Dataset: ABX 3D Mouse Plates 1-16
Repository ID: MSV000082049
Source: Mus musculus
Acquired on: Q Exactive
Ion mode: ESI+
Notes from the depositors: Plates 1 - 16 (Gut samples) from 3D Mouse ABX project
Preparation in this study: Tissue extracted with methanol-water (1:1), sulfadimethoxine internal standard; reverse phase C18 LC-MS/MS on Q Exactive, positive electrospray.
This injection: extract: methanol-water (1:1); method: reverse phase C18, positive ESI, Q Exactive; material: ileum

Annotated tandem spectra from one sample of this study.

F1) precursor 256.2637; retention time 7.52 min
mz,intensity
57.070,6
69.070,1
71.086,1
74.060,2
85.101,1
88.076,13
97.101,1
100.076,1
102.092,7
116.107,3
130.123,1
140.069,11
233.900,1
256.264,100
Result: [M+H]+ of C16H33NO: Palmitamide, CCCCCCCCCCCCCCCC(N)=O, or an isomer much like it. Likely class: Fatty Acyls.
Possible structures for C16H33NO [M+H]+ (probability): 93% Palmitamide, CCCCCCCCCCCCCCCC(N)=O | 7% none of these
Peaks: m/z 57.070 C4H9+ | m/z 69.070 C5H9+ | m/z 71.086 C5H11+ | m/z 74.060 C3H8NO+ | m/z 85.101 C6H13+ | m/z 88.076 C4H10NO+ | m/z 97.101 C7H13+ | m/z 100.076 C5H10NO+ | m/z 102.092 C5H12NO+ | m/z 116.107 C6H14NO+ | m/z 130.123 C7H16NO+ | m/z 256.264 C16H34NO+ (precursor)

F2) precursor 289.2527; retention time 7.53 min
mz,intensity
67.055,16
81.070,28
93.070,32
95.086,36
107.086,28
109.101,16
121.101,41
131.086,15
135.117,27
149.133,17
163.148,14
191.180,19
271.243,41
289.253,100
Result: Composition C20H33O+; not identified further. Likely class: Fatty Acyls.
Peaks: m/z 67.055 C5H7+ | m/z 81.070 C6H9+ | m/z 93.070 C7H9+ | m/z 95.086 C7H11+ | m/z 107.086 C8H11+ | m/z 109.101 C8H13+ | m/z 121.101 C9H13+ | m/z 131.086 C10H11+ | m/z 135.117 C10H15+ | m/z 149.133 C11H17+ | m/z 163.148 C12H19+ | m/z 191.180 C14H23+ (C6H10O lost) | m/z 271.243 C20H31+ (H2O lost) | m/z 289.253 C20H33O+ (precursor)

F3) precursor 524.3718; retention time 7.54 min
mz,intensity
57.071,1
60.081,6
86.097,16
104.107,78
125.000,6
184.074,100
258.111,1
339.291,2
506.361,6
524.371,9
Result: LPC 18:0, C26H54NO7P, [M+H]+; lysophosphatidylcholine by its class-specific fragments. The spectrum gives chain length, not branching or attachment site.
Peaks: m/z 60.081 C3H10N+ | m/z 86.097 C5H12N+ | m/z 104.107 C5H14NO+ | m/z 125.000 C2H6O4P+ | m/z 184.074 C5H15NO4P+ | m/z 506.361 C26H53NO6P+ (H2O lost) | m/z 524.371 C26H55NO7P+ (precursor)

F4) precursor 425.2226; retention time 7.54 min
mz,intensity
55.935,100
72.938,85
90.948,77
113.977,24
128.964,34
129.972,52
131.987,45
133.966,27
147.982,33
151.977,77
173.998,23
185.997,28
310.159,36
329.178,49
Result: Unknown.

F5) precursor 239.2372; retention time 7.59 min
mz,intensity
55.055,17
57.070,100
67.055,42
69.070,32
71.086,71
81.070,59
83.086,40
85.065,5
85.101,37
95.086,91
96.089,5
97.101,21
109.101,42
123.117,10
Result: Composition C16H31O+; not identified further. Likely class: Fatty Acyls.
Peaks: m/z 55.055 C4H7+ | m/z 57.070 C4H9+ | m/z 67.055 C5H7+ | m/z 69.070 C5H9+ | m/z 71.086 C5H11+ | m/z 81.070 C6H9+ | m/z 83.086 C6H11+ | m/z 85.065 C5H9O+ | m/z 85.101 C6H13+ | m/z 95.086 C7H11+ | m/z 97.101 C7H13+ | m/z 109.101 C8H13+ | m/z 123.117 C9H15+

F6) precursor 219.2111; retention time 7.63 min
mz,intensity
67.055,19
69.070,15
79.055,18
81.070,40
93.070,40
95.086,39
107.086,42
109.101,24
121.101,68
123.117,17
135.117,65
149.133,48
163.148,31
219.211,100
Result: Composition C16H27+; not identified further.
Peaks: m/z 67.055 C5H7+ | m/z 69.070 C5H9+ | m/z 79.055 C6H7+ | m/z 81.070 C6H9+ | m/z 93.070 C7H9+ | m/z 95.086 C7H11+ | m/z 107.086 C8H11+ | m/z 109.101 C8H13+ | m/z 121.101 C9H13+ (C7H14 lost) | m/z 123.117 C9H15+ (C7H12 lost) | m/z 135.117 C10H15+ (C6H12 lost) | m/z 149.133 C11H17+ (C5H10 lost) | m/z 163.148 C12H19+ (C4H8 lost) | m/z 219.211 C16H27+ (precursor)

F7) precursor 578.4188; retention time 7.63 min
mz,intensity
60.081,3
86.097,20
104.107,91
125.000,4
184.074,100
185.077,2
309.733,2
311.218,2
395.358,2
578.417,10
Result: [M+H]+ of LPC 22:1, C30H60NO7P (rule-based lipid annotation). Double-bond position and branching are not determined.
Peaks: m/z 86.097 C5H12N+ | m/z 104.107 C5H14NO+ | m/z 184.074 C5H15NO4P+ | m/z 578.417 C30H61NO7P+ (precursor)

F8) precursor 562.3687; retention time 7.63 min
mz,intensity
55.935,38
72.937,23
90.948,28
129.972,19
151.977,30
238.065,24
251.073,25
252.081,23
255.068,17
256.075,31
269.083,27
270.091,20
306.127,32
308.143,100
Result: No confident match or formula.

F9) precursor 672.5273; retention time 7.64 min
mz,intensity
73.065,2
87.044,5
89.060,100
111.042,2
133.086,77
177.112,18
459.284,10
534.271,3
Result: Likely formula C34H70O11 ([M+NH4]+, ion C34H74NO11+). Likely class: Organooxygen compounds.
Possible structures for C34H70O11 [M+NH4]+ (probability): 28% CCCCCCCCCCCCCCOCCOCCOCCOCCOCCOCCOCCOCCOCCOCCO | 5% CCCCCCCCCCCCC(C)OCCOCCOCCOCCOCCOCCOCCOCCOCCOCCO (in silico) | 67% none of these
Peaks: m/z 87.044 C4H7O2+ | m/z 89.060 C4H9O2+ | m/z 133.086 C6H13O3+ | m/z 177.112 C8H17O4+

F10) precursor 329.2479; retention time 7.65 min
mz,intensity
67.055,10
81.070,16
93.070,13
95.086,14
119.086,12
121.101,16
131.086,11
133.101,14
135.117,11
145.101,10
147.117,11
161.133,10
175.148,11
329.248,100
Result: Composition C22H33O2+; not identified further. Likely class: Fatty Acyls.
Peaks: m/z 67.055 C5H7+ | m/z 81.070 C6H9+ | m/z 93.070 C7H9+ | m/z 95.086 C7H11+ | m/z 119.086 C9H11+ | m/z 121.101 C9H13+ | m/z 131.086 C10H11+ | m/z 133.101 C10H13+ | m/z 135.117 C10H15+ | m/z 145.101 C11H13+ | m/z 147.117 C11H15+ | m/z 161.133 C12H17+ | m/z 175.148 C13H19+ | m/z 329.248 C22H33O2+ (precursor)

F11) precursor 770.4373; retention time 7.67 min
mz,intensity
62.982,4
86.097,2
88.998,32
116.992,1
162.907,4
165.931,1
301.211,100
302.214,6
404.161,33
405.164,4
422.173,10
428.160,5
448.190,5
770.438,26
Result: Unknown.

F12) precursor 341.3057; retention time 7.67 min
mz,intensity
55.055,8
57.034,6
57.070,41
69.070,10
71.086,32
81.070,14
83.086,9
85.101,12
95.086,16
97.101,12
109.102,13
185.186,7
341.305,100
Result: Composition C21H41O3+; not identified further. Likely class: Glycerolipids.
Peaks: m/z 55.055 C4H7+ | m/z 57.034 C3H5O+ | m/z 57.070 C4H9+ | m/z 69.070 C5H9+ | m/z 71.086 C5H11+ | m/z 81.070 C6H9+ | m/z 83.086 C6H11+ | m/z 85.101 C6H13+ | m/z 95.086 C7H11+ | m/z 97.101 C7H13+ | m/z 109.102 C8H13+ | m/z 341.305 C21H41O3+ (precursor)

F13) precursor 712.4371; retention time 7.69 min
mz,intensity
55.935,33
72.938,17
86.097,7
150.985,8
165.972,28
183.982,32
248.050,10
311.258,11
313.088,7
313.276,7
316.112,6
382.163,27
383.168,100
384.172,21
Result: Not annotated.

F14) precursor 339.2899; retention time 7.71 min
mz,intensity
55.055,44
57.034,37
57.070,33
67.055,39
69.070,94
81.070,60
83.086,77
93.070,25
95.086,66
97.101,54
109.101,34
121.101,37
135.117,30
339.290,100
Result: Composition C21H39O3+; not identified further. Likely class: Glycerolipids.
Peaks: m/z 55.055 C4H7+ | m/z 57.034 C3H5O+ | m/z 57.070 C4H9+ | m/z 67.055 C5H7+ | m/z 69.070 C5H9+ | m/z 81.070 C6H9+ | m/z 83.086 C6H11+ | m/z 93.070 C7H9+ | m/z 95.086 C7H11+ | m/z 97.101 C7H13+ | m/z 109.101 C8H13+ | m/z 121.101 C9H13+ | m/z 135.117 C10H15+ | m/z 339.290 C21H39O3+ (precursor)

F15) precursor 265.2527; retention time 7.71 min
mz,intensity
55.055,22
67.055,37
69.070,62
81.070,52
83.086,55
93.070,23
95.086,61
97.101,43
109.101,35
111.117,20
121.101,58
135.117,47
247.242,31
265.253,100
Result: Composition C18H33O+; not identified further. Likely class: Fatty Acyls.
Peaks: m/z 55.055 C4H7+ | m/z 67.055 C5H7+ | m/z 69.070 C5H9+ | m/z 81.070 C6H9+ | m/z 83.086 C6H11+ | m/z 93.070 C7H9+ | m/z 95.086 C7H11+ | m/z 97.101 C7H13+ | m/z 109.101 C8H13+ | m/z 111.117 C8H15+ | m/z 121.101 C9H13+ | m/z 135.117 C10H15+ | m/z 247.242 C18H31+ (H2O lost) | m/z 265.253 C18H33O+ (precursor)

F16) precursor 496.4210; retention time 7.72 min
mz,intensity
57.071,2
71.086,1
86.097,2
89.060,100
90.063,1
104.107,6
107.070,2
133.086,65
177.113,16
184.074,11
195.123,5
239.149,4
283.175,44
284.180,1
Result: Likely formula C26H54O7 ([M+NH4]+, ion C26H58NO7+). Likely class: Organooxygen compounds.
Possible structures for C26H54O7 [M+NH4]+ (probability): 30% 3,6,9,12,15,18-Hexaoxadotriacontan-1-ol, CCCCCCCCCCCCCCOCCOCCOCCOCCOCCOCCO | 7% CCCCCCCCCCCCC(C)OCCOCCOCCOCCOCCOCCO (in silico) | 63% none of these
Peaks: m/z 195.123 C8H19O5+ | m/z 283.175 C12H27O7+

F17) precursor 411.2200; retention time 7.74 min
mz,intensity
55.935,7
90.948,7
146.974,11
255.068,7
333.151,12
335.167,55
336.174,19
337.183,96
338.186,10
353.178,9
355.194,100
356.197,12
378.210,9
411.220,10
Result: No confident match or formula.

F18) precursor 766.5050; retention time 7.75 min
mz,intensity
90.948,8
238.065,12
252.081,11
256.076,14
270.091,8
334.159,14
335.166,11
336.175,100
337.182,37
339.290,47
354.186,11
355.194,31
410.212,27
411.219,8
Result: Unassigned.

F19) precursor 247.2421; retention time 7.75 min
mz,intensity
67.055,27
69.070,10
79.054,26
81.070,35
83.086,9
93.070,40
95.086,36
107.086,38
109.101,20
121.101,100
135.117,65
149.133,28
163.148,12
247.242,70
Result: Composition C18H31+; not identified further.
Peaks: m/z 67.055 C5H7+ | m/z 69.070 C5H9+ | m/z 79.054 C6H7+ | m/z 81.070 C6H9+ | m/z 83.086 C6H11+ | m/z 93.070 C7H9+ | m/z 95.086 C7H11+ | m/z 107.086 C8H11+ | m/z 109.101 C8H13+ | m/z 121.101 C9H13+ | m/z 135.117 C10H15+ | m/z 149.133 C11H17+ (C7H14 lost) | m/z 163.148 C12H19+ (C6H12 lost) | m/z 247.242 C18H31+ (precursor)

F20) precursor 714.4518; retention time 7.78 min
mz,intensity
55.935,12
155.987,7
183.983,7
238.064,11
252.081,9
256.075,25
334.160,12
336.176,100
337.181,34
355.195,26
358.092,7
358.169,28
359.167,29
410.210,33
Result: Not annotated.

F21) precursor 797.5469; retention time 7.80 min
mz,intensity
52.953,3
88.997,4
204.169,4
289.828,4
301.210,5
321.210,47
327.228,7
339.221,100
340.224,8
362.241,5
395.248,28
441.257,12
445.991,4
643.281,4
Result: No annotation.

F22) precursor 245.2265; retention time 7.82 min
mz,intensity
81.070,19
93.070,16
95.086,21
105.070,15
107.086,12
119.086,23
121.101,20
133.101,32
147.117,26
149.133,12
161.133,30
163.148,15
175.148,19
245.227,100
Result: Composition C18H29+; not identified further.
Peaks: m/z 81.070 C6H9+ | m/z 93.070 C7H9+ | m/z 95.086 C7H11+ | m/z 105.070 C8H9+ | m/z 107.086 C8H11+ | m/z 119.086 C9H11+ | m/z 121.101 C9H13+ | m/z 133.101 C10H13+ | m/z 147.117 C11H15+ (C7H14 lost) | m/z 149.133 C11H17+ (C7H12 lost) | m/z 161.133 C12H17+ (C6H12 lost) | m/z 163.148 C12H19+ (C6H10 lost) | m/z 175.148 C13H19+ (C5H10 lost) | m/z 245.227 C18H29+ (precursor)

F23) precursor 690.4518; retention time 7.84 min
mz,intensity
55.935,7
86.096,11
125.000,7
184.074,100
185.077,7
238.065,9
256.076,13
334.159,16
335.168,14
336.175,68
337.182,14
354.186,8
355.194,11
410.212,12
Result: The ion is best explained as C39H65NO7P+.
Peaks: m/z 86.096 C5H12N+ | m/z 125.000 C2H6O4P+ | m/z 184.074 C5H15NO4P+ | m/z 256.076 C18H10NO+ | m/z 334.159 C25H20N+ | m/z 335.168 C25H21N+• | m/z 336.175 C25H22N+ | m/z 354.186 C25H24NO+ | m/z 355.194 C25H25NO+•

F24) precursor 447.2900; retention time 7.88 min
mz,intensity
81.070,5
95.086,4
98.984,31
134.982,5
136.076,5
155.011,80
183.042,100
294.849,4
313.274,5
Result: No confident match or formula.

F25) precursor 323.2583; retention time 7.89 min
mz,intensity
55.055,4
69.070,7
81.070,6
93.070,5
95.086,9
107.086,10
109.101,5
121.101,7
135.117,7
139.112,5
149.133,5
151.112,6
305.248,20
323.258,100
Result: Composition C20H35O3+; not identified further. Likely class: Hydroxy acids and derivatives.
Peaks: m/z 55.055 C4H7+ | m/z 69.070 C5H9+ | m/z 81.070 C6H9+ | m/z 93.070 C7H9+ | m/z 95.086 C7H11+ | m/z 107.086 C8H11+ | m/z 109.101 C8H13+ | m/z 121.101 C9H13+ | m/z 135.117 C10H15+ | m/z 139.112 C9H15O+ | m/z 149.133 C11H17+ | m/z 151.112 C10H15O+ | m/z 305.248 C20H33O2+ (H2O lost) | m/z 323.258 C20H35O3+ (precursor)

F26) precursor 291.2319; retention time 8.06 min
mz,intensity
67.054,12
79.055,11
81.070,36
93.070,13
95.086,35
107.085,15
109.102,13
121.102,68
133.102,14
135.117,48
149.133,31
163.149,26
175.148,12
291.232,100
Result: Composition C19H31O2+; not identified further. Likely class: Fatty Acyls.
Peaks: m/z 67.054 C5H7+ | m/z 79.055 C6H7+ | m/z 81.070 C6H9+ | m/z 93.070 C7H9+ | m/z 95.086 C7H11+ | m/z 107.085 C8H11+ | m/z 109.102 C8H13+ | m/z 121.102 C9H13+ | m/z 133.102 C10H13+ | m/z 135.117 C10H15+ | m/z 149.133 C11H17+ | m/z 163.149 C12H19+ | m/z 175.148 C13H19+ | m/z 291.232 C19H31O2+ (precursor)

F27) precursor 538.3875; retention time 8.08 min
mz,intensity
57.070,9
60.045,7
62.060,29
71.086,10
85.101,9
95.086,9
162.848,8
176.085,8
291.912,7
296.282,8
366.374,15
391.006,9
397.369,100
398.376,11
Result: [M+H]+ of LPE 22:0, C27H56NO7P (rule-based lipid annotation).
Peaks: m/z 57.070 C4H9+ | m/z 60.045 C2H6NO+ | m/z 62.060 C2H8NO+ | m/z 71.086 C5H11+ | m/z 85.101 C6H13+ | m/z 95.086 C7H11+ | m/z 366.374 C24H48NO+ | m/z 397.369 C25H49O3+

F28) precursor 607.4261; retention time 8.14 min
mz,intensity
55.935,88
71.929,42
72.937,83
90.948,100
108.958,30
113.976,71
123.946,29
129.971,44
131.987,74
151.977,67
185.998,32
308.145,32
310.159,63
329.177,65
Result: Not annotated.

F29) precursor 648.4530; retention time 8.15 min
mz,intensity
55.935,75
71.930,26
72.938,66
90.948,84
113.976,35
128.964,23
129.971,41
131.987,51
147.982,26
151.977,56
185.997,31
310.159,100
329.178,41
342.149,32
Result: Unknown.

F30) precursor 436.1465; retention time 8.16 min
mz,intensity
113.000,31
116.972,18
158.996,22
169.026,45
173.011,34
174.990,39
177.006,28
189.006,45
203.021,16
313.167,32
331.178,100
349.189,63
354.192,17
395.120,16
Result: No annotation.

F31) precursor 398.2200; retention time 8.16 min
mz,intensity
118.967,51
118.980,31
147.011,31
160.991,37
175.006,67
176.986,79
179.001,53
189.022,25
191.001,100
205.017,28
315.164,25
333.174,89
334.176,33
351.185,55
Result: Not annotated.

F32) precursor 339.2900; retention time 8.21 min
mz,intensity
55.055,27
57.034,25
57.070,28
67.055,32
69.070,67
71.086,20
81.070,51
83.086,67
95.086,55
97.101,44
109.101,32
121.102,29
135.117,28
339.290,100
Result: Composition C21H39O3+; not identified further. Likely class: Glycerolipids.
Peaks: m/z 55.055 C4H7+ | m/z 57.034 C3H5O+ | m/z 57.070 C4H9+ | m/z 67.055 C5H7+ | m/z 69.070 C5H9+ | m/z 71.086 C5H11+ | m/z 81.070 C6H9+ | m/z 83.086 C6H11+ | m/z 95.086 C7H11+ | m/z 97.101 C7H13+ | m/z 109.101 C8H13+ | m/z 121.102 C9H13+ | m/z 135.117 C10H15+ | m/z 339.290 C21H39O3+ (precursor)

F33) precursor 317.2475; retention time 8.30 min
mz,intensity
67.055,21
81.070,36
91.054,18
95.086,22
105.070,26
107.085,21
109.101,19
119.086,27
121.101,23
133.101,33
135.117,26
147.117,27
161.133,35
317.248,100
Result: Composition C21H33O2+; not identified further.
Peaks: m/z 67.055 C5H7+ | m/z 81.070 C6H9+ | m/z 91.054 C7H7+ | m/z 95.086 C7H11+ | m/z 105.070 C8H9+ | m/z 107.085 C8H11+ | m/z 109.101 C8H13+ | m/z 119.086 C9H11+ | m/z 121.101 C9H13+ | m/z 133.101 C10H13+ | m/z 135.117 C10H15+ | m/z 147.117 C11H15+ | m/z 161.133 C12H17+ | m/z 317.248 C21H33O2+ (precursor)
